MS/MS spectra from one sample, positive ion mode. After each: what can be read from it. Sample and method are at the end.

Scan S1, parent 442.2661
strong (>30%): 228.134 [C10H18N3O3+] 86.097 [C5H12N+]
medium (5-30%): 120.081 [C8H10N+] 116.071 [C5H10NO2+] 327.202 [C15H27N4O4+] 215.139 [C10H19N2O3+] 211.108 [C10H15N2O3+] 72.081 [C4H10N+] 186.123 [C8H16N3O2+] 183.113 [C9H15N2O2+] 214.119 [C9H16N3O3+] 266.232 70.065 [C4H8N+] 369.099 123.063 80.892 141.102 [C7H13N2O+] 131.096
Result: Ion C20H36N5O6+, likely [M+H]+ of C20H35N5O6; structure open. Estimated probability 0.97. Eluted at 159 s.
Ranked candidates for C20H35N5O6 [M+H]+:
  CC(C)CC(N)C(=O)NC(CC(N)=O)C(=O)NC(C(=O)N1CCCC1C(=O)O)C(C)C (in silico): 0.07
  CCC(C)C(N)C(=O)NC(CC(N)=O)C(=O)NC(C(=O)N1CCCC1C(=O)O)C(C)C (in silico): 0.04
  other: 0.89

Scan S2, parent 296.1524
strong (>30%): 126.022 [C2H8NO3S+]
medium (5-30%): 278.142 [C12H24NO4S+] 135.117 69.070 [C5H9+] 153.127 [C10H17O+] 107.085 [C8H11+]
weak (<5%): 93.070 [C7H9+] 97.065 [C6H9O+] 108.011 79.054 83.086 67.055 81.070 95.085 111.081 57.034 71.049
Result: Ion C12H26NO5S+, likely [M+H]+ of C12H25NO5S; structure open. Likely class: Fatty Acyls. Estimated probability 0.98. Eluted at 163 s.

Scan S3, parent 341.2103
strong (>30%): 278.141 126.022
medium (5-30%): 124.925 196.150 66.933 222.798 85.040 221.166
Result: Unassigned. Eluted at 163 s.

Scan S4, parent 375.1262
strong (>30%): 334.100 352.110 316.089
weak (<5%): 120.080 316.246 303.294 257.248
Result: No annotation. Eluted at 164 s.

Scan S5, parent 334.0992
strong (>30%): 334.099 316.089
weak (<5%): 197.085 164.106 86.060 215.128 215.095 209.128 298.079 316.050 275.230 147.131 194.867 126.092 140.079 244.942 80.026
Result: Unknown. Eluted at 164 s.

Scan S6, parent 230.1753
strong (>30%): 230.175 [precursor]
medium (5-30%): 182.154 [C11H20NO+] 156.138 [C9H18NO+] 152.143 [C10H18N+] 164.143 [C11H18N+] 212.164 [C12H22NO2+] 194.154 [C12H20NO+]
weak (<5%): 144.138 [C8H18NO+] 128.143 [C8H18N+] 170.154 [C10H20NO+] 188.082 68.050 [C4H6N+] 86.060 [C4H8NO+] 82.065 [C5H8N+] 94.065 [C6H8N+] 109.101 [C8H13+] 87.044 [C4H7O2+] 184.169 [C11H22NO+]
Result: Composition C12H24NO3+; not identified further. Estimated probability 0.95. Eluted at 169 s.
Ranked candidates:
  CCCCCCC(O)C1NC(CO)C(O)C1O as [M+H-H2O]+: 0.16
  7-butyl-1,2,3,5,6,7,8,8a-octahydroindolizine-1,2,8-triol, CCCCC1CCN2CC(O)C(O)C2C1O as [M+H]+: 0.04
  CCCCCCC(=O)CNCC(O)C(O)CO as [M+H-H2O]+ (in silico): 0.03
  other: 0.77

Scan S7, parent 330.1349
strong (>30%): 148.004 312.124 [C13H23NNaO4S+]
medium (5-30%): 330.134 [precursor] 205.119 [C11H18NaO2+] 81.070 [C6H9+] 95.085 [C7H11+] 137.132 [C10H17+]
weak (<5%): 123.117 186.125 69.034 294.114 69.070 312.161 67.055 83.086 130.978 107.086 121.101
Result: Ion C13H25NNaO5S+, likely [M+Na]+ of C13H25NO5S; structure open. Estimated probability 0.97. Eluted at 171 s.

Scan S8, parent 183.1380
strong (>30%): 81.070 [C6H9+] 95.086 [C7H11+] 137.132 [C10H17+]
medium (5-30%): 69.070 [C5H9+] 109.065 [C7H9O+] 165.127 [C11H17O+] 123.117 67.055 [C5H7+] 55.055 [C4H7+] 83.086 [C6H11+] 183.138 [precursor] 123.080 [C8H11O+] 107.085 [C8H11+] 147.117 [C11H15+] 95.049 [C6H7O+] 71.049 [C4H7O+] 109.101 [C8H13+] 57.070 [C4H9+]
Result: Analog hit: FA 9:2 | [M+H]+ | delta +28.0313 | +C2H4. (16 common, 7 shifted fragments) Formula C11H18O2, [M+H]+. Reads as C2H4 more (chain two carbons longer, or two methyls). Treat the relationship as a lead only. Eluted at 184 s.

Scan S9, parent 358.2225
strong (>30%): 322.201 [C18H28NO4+] 282.170 [C15H24NO4+] 340.212 [C18H30NO5+] 300.180 [C15H26NO5+]
medium (5-30%): 86.096 [C5H12N+] 182.081 [C9H12NO3+] 358.222 [precursor] 199.181 280.191 [C16H26NO3+] 304.190 [C18H26NO3+]
weak (<5%): 227.176 135.117 95.086 164.071 236.165 133.101
Result: Ion C18H32NO6+, likely [M+H]+ of C18H31NO6; structure open. Estimated probability 0.82. Eluted at 186 s.

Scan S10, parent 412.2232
strong (>30%): 120.081 [C8H10N+] 219.149 [C13H19N2O+] 72.081 [C4H10N+]
medium (5-30%): 247.144 [C14H19N2O2+]
weak (<5%): 287.227 314.309 166.087 265.156 258.814 361.340 343.874 246.947
Result: Ion C23H30N3O4+, likely [M+H]+ of C23H29N3O4; structure open. Estimated probability 1.00. Eluted at 205 s.
Ranked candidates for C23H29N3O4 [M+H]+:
  Val-Phe-Phe, CC(C)C(N)C(=O)NC(Cc1ccccc1)C(=O)NC(Cc1ccccc1)C(=O)O: 0.30
  Phe-Val-Phe, CC(C)C(NC(=O)C(N)Cc1ccccc1)C(=O)NC(Cc1ccccc1)C(=O)O: 0.04
  other: 0.66

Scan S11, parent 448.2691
strong (>30%): 448.270 [precursor] 430.259 [C25H36NO5+] 182.081 [C9H12NO3+]
medium (5-30%): 252.159 [C14H22NO3+] 95.085 [C7H11+] 282.169 [C15H24NO4+] 79.055 [C6H7+] 416.125 81.070 [C6H9+] 264.755
weak (<5%): 132.168 58.895 80.970 59.088
Result: Formula only (level 4): C25H37NO6, [M+H]+. Eluted at 219 s.

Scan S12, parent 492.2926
strong (>30%): 492.293 [precursor] 292.152 [C14H23NNaO4+]
medium (5-30%): 322.162 [C15H25NNaO5+] 223.130 [C11H20NaO3+]
weak (<5%): 474.286 304.151 [C15H23NNaO4+] 428.417 82.091
Result: Composition C25H43NNaO7+; not identified further. Estimated probability 0.97. Eluted at 226 s.

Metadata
Source given for the study: environmental samples
Mass spectrometer: Q Exactive
Method: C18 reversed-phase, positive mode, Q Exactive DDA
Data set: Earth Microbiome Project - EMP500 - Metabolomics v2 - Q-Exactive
